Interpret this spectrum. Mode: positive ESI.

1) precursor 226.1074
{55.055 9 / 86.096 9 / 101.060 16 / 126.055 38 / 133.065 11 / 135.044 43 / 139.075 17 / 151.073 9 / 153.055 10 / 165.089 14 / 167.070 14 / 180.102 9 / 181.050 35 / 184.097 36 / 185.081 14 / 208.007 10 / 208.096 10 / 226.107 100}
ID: The ion is C11H16NO4+. Confidence 1.00. RT = 2.1 min.
Fragment ions: 226.107 precursor | 208.096 C11H14NO3+ (loss of H2O) | 185.081 C9H13O4+ (loss of C2H3N) | 184.097 C9H14NO3+ (loss of C2H2O) | 181.050 C9H9O4+ (loss of C2H7N) | 180.102 C10H14NO2+ (loss of CH2O2) | 167.070 C9H11O3+ (loss of C2H5NO) | 153.055 C8H9O3+ (loss of C3H7NO) | 139.075 C8H11O2+ (loss of C3H5NO2) | 135.044 C8H7O2+ (loss of C3H9NO2) | 133.065 C9H9O+ (loss of C2H7NO3) | 126.055 C6H8NO2+ | 101.060 C5H9O2+ | 86.096 C5H12N+ | 55.055 C4H7+

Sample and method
Sample origin: Alternaria
Instrument: Q Exactive
Method: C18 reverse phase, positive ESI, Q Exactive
Extract: ethyl acetate
Material: fungal culture extract
Time: 3 weeks
Study: Chemical and Genetic Fungal Diversity
Tags: LCMS, ALTERNARIA
